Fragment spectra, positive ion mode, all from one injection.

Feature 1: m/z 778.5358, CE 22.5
{"ions": {"67.0545": 2,"79.0539": 1,"93.0699": 1,"95.0854": [4, "C7H11+"],"97.1009": 1,"119.0857": 2,"133.1008": 2,"179.9825": 6,"184.0733": [100, "C5H15NO4P+"],"313.2734": 2,"327.2880": 1,"385.2738": 2,"637.5190": [81, "C42H69O4+ (C2H8NO4P lost)"],"735.4343": 2}}
Best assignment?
Ion formula C44H77NO8P+; adduct and structure open. tR 486 s.

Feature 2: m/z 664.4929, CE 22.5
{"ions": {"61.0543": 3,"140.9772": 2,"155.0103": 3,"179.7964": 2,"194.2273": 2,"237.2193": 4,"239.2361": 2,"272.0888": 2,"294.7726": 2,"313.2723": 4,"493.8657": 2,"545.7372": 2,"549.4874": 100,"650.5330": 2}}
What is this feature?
Ion formula C35H71NO8P+; adduct and structure open. Class: Glycerophospholipids. tR 488 s.

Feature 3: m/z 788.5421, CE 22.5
{"ions": {"67.0598": 4,"81.0699": 4,"95.0854": [5, "C7H11+"],"97.1012": 2,"109.1013": 2,"164.0081": 8,"184.0733": 47,"185.0769": 17,"186.0778": 16,"187.0814": 3,"350.2685": 2,"603.5345": [100, "C39H71O4+ (C3H8NO6P lost)"],"647.5012": [11, "C36H72O7P+ (C6H7NO3 lost)"],"745.4739": 4}}
Which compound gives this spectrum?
phosphatidylserine; PS 36:2; C42H78NO10P; [M+H]+. tR 488 s.

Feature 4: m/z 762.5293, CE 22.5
{"ions": {"81.0699": 3,"95.0855": 3,"97.1011": 3,"121.1011": 3,"164.0081": 3,"184.0732": 12,"185.0769": 5,"186.0776": 5,"219.2109": 3,"237.2210": 3,"324.2529": 3,"341.3047": [13, "C21H41O3+"],"577.5188": [100, "C37H69O4+ (C3H8NO6P lost)"],"621.4846": [5, "C34H70O7P+ (C6H7NO3 lost)"]}}
What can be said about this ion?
[M+H]+ of PS 34:1, C40H76NO10P (rule-based lipid annotation). tR 488 s.

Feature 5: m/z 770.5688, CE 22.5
{"ions": {"86.0965": 2,"184.0733": [100, "C5H15NO4P+"],"196.0735": 1,"627.5222": 1,"628.5261": 1,"629.5295": 3,"770.5685": [5, "C43H81NO8P+ precursor"]}}
What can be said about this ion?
Ion formula C43H81NO8P+; adduct and structure open. tR 489 s.

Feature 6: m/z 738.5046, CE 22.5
{"ions": {"87.9345": 4,"120.9661": 27,"164.0083": [100, "C2H8NNaO4P+"],"182.0211": 4,"184.0740": 5,"195.1279": 4,"210.0184": 4,"211.8364": 4,"318.9324": 4,"534.3939": [5, "C28H57NO6P+"],"575.5011": 27,"597.4874": 71,"695.4610": [50, "C37H69NaO8P+ (C2H5N lost)"],"738.5068": [47, "C39H74NNaO8P+ precursor"]}}
Best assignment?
C39H74NNaO8P+; most likely C39H74NO8P as [M+Na]+. No structure assigned. tR 490 s.

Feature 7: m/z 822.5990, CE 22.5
{"ions": {"86.0966": 3,"184.0733": [100, "C5H15NO4P+"],"198.0890": 1,"822.6072": [6, "C47H85NO8P+ precursor"]}}
Best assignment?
Tentative composition C47H85NO8P+. tR 490 s.

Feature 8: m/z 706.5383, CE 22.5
{"ions": {"184.0733": [100, "C5H15NO4P+"],"185.0768": 5,"706.5341": [4, "C38H77NO8P+ precursor"]}}
Best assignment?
Lipid PC 30:0 (C38H76NO8P, [M+H]+); chains and positions are not fixed. tR 491 s.

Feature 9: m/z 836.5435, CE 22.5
{"ions": {"86.0964": 2,"124.9997": 1,"184.0733": [100, "C5H15NO4P+"],"185.0770": 21,"186.0778": 6,"651.5352": 10}}
What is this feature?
C46H79NO10P+; most likely C46H78NO10P as [M+H]+. No structure assigned. tR 491 s.

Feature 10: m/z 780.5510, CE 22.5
{"ions": {"86.0963": [27, "C5H12N+"],"146.9816": [52, "C2H5NaO4P+"],"184.0737": 18,"339.2889": 3,"402.2181": 3,"575.5069": 17,"592.6085": 3,"592.7104": 3,"597.4856": 100,"625.5187": 14,"633.0030": 3,"639.5247": 20,"721.4778": [48, "C39H71NaO8P+ (C3H9N lost)"],"780.5522": [50, "C42H80NNaO8P+ precursor"]}}
Best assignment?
Ion formula C42H80NNaO8P+; adduct and structure open. tR 492 s.

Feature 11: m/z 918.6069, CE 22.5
{"ions": {"66.9074": 4,"68.9838": 5,"381.7359": 6,"612.8274": 7,"641.5493": [100, "C42H73O4+"]}}
Annotation?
Level 3: PI 39:4 | C48H85O13P | [M+NH4]+. tR 492 s.

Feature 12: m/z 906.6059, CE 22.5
{"ions": {"69.9463": 1,"69.9506": 5,"81.0699": 2,"83.0855": 1,"95.0856": 3,"97.1012": 1,"109.1012": 2,"121.1012": 1,"163.1481": 1,"267.2680": 1,"339.2891": [8, "C21H39O3+"],"341.3054": 1,"629.5504": [100, "C41H73O4+"],"630.5547": 1}}
What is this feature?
[M+NH4]+ of PI 38:3, C47H85O13P (rule-based lipid annotation). tR 493 s.

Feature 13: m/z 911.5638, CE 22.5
{"ions": {"86.9805": 2,"121.1018": 2,"136.8725": 2,"161.2016": 2,"184.0734": [10, "C9H12O4+•"],"191.1368": 2,"265.0085": 2,"283.0187": [100, "C6H13NaO9P+"],"283.0503": 3,"533.7180": 2,"629.5522": [15, "C41H73O4+"],"651.5325": 17,"887.9120": 2,"911.5619": [23, "C47H85NaO13P+ precursor"]}}
What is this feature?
Lipid PI 38:3 (C47H85O13P, [M+Na]+); chains and positions are not fixed. tR 494 s.

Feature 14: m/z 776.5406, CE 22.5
{"ions": {"95.0852": 3,"146.9818": 5,"164.8402": 3,"184.0734": [81, "C5H15NO4P+"],"185.0772": 3,"214.0831": 3,"339.2905": 3,"340.2845": [6, "C20H38NO3+"],"408.7258": 3,"577.5155": 3,"591.4465": 4,"591.5343": [100, "C38H71O4+ (C3H8NO6P lost)"],"604.5319": 3,"768.5426": 3}}
Best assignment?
C41H79NO10P+; most likely C41H78NO10P as [M+H]+. No structure assigned. tR 494 s.

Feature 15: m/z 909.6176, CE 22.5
{"ions": {"70.0621": 3,"74.0410": 2,"95.0861": 3,"110.0011": 3,"184.0748": 4,"364.2953": 3,"499.7841": 3,"629.5496": 11,"630.5534": 62,"631.5576": 70,"632.5604": [100, "C40H74NO4+"],"635.2274": 4,"811.5043": 4}}
What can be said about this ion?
Ion formula C46H90N2O13P+; adduct and structure open. This ion alone may not settle the call. tR 494 s.

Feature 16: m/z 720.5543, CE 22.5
{"ions": {"86.0964": 1,"184.0733": [100, "C5H15NO4P+"],"720.5527": [5, "C39H79NO8P+ precursor"]}}
Which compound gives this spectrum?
Ion formula C39H79NO8P+; adduct and structure open. tR 495 s.

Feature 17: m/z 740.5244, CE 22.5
{"ions": {"71.0856": 2,"81.0700": 4,"83.0855": 2,"85.1013": 2,"93.0700": 2,"95.0856": [4, "C7H11+"],"105.0701": 2,"109.1012": 2,"164.0084": 3,"203.1797": 3,"239.2372": 2,"313.2735": [24, "C19H37O3+"],"330.2793": 3,"599.5031": [100, "C39H67O4+ (C2H8NO4P lost)"]}}
Which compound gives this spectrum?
[M+H]+ of PE 36:4, C41H74NO8P (rule-based lipid annotation). tR 496 s.

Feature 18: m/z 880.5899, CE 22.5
{"ions": {"67.0560": 1,"67.0601": 4,"95.0855": 2,"97.1014": 1,"109.1016": 1,"123.1169": 1,"245.2272": 3,"267.2683": 1,"341.3047": [29, "C21H41O3+"],"603.5347": [100, "C39H71O4+"]}}
What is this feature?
Level 3: PI 36:2 | C45H83O13P | [M+NH4]+. tR 496 s.

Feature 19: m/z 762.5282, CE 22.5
{"ions": {"83.0856": 2,"95.0854": [4, "C7H11+"],"97.1010": 2,"109.1015": 2,"121.1012": 2,"123.1169": 2,"135.1170": 2,"184.0734": 55,"185.0770": 20,"186.0779": 14,"313.2732": [7, "C19H37O3+"],"324.2532": 2,"341.3053": [7, "C21H41O3+"],"577.5190": [100, "C37H69O4+ (C3H8NO6P lost)"]}}
Best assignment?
Lipid: PS 34:1 (C40H76NO10P, [M+H]+). tR 497 s.

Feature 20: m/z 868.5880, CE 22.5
{"ions": {"184.0741": 5,"204.1873": 3,"371.0287": 4,"591.5349": [100, "C38H71O4+"],"708.5308": [4, "C41H75NO6P+ (C3H12O7 lost)"],"711.4775": [4, "C36H72O11P+ (C8H15NO2 lost)"],"770.5564": [13, "C39H81NO11P+ (C5H6O2 lost)"]}}
Annotation?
[M+NH4]+ of PI 35:1, C44H83O13P (rule-based lipid annotation). tR 498 s.

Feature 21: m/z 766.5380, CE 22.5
{"ions": {"81.0698": 4,"91.0543": 3,"95.0855": [4, "C7H11+"],"119.0854": 3,"121.1011": 3,"133.1011": 2,"135.1167": 3,"184.0737": 3,"203.1796": [5, "C15H23+"],"265.2527": 3,"337.2737": 4,"339.2891": [32, "C21H39O3+"],"361.2732": 4,"625.5189": [100, "C41H69O4+ (C2H8NO4P lost)"]}}
What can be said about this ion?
Lipid: PE 38:5 (C43H76NO8P, [M+H]+). tR 499 s.

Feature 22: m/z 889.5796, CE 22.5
{"ions": {"69.9507": 4,"71.0856": 3,"81.0698": 3,"93.0701": 2,"95.0857": [4, "C7H11+"],"107.0857": 3,"109.1012": 3,"121.1013": 3,"123.1170": 2,"177.1642": 2,"184.0733": 4,"267.2693": 2,"341.3051": [8, "C21H41O3+"],"629.5504": [100, "C41H73O4+"]}}
What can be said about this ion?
C47H86O13P+; most likely C47H85O13P as [M+H]+. No structure assigned. tR 499 s.

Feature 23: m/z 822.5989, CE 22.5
{"ions": {"86.0965": 1,"162.9564": 1,"184.0733": [100, "C5H15NO4P+"],"207.9985": 3,"763.4624": 1,"822.6087": [6, "C47H85NO8P+ precursor"]}}
Annotation?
Ion formula C47H85NO8P+; adduct and structure open. tR 499 s.

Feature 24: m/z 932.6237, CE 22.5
{"ions": {"81.0699": 1,"93.0703": 1,"95.0856": 2,"205.1958": 1,"265.2510": 1,"339.2895": 1,"629.5483": 2,"655.5660": [100, "C43H75O4+"],"834.5805": 1}}
Annotation?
[M+NH4]+ of PI 40:4, C49H87O13P (rule-based lipid annotation). tR 500 s.

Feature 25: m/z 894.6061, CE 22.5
{"ions": {"87.9473": 2,"199.8010": 2,"320.9425": 2,"438.8304": 2,"617.5503": [100, "C40H73O4+"],"742.5870": 2,"796.5635": 2}}
What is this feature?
Level 3: PI 37:2 | C46H85O13P | [M+NH4]+. tR 500 s.

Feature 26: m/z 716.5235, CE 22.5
{"ions": {"63.9450": 5,"81.0700": 3,"83.0855": 2,"95.0855": 3,"97.1012": 2,"109.1012": 2,"121.1012": 2,"184.0733": [22, "C5H15NO4P+"],"239.2370": 2,"265.2523": 2,"311.2573": 2,"313.2736": 4,"339.2889": [4, "C21H39O3+"],"575.5035": [100, "C37H67O4+ (C2H8NO4P lost)"]}}
Identity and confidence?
Ion formula C39H75NO8P+; adduct and structure open. tR 501 s.

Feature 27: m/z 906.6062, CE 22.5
{"ions": {"69.9462": 1,"69.9506": 5,"81.0700": 1,"95.0855": 3,"109.1014": 2,"264.2681": 2,"267.2689": 1,"271.2428": 1,"339.2893": 1,"341.3053": [8, "C21H41O3+"],"546.5237": 2,"564.5369": 2,"629.5504": [100, "C41H73O4+"],"630.5577": 2}}
What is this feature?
[M+NH4]+ of PI 38:3, C47H85O13P (rule-based lipid annotation). tR 501 s.

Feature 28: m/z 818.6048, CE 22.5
{"ions": {"102.1281": 2,"119.1393": 3,"184.0733": [100, "C5H15NO4P+"],"519.9434": 3,"635.4987": 3,"677.5413": 4,"732.9580": 2,"764.1624": 3}}
Annotation?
ether phosphatidylcholine; PC O-40:7; C48H84NO7P; [M+H]+. Sum composition; the individual chains are not resolved. tR 501 s.

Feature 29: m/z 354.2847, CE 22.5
{"ions": {"59.0494": [5, "C3H7O+"],"87.0440": [7, "C4H7O2+"],"90.9392": 1,"101.0961": 2,"103.0754": [100, "C5H11O2+"],"119.0704": [5, "C5H11O3+"],"163.1336": 4,"175.1329": [8, "C9H19O3+ (C8H21NO3 lost)"],"354.2871": [1, "C17H40NO6+ precursor"]}}
Identity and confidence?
C17H40NO6+; most likely C17H36O6 as [M+NH4]+. No structure assigned. Class: Organooxygen compounds. tR 502 s.
Structure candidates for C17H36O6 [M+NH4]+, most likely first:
  CCCCOCCOCCOCOCCOCCOCCCC (0.24)
  something else (0.76)

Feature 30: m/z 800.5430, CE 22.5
{"ions": {"166.0058": 4,"184.0743": 34,"188.8746": 4,"341.3050": [44, "C21H41O3+"],"377.2658": 6,"615.5351": [100, "C40H71O4+ (C3H8NO6P lost)"],"741.4961": [18, "C40H72NO9P+•"]}}
What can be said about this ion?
phosphatidylserine; PS 37:3; C43H78NO10P; [M+H]+. tR 502 s.

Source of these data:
Organism or sample type: Homo sapiens
Instrument: Thermo Q Exactive Orbitrap
Strain: HepG2
Treatment: desaturase inhibitor
Material: HepG2 cells
Time: 24 h
Method: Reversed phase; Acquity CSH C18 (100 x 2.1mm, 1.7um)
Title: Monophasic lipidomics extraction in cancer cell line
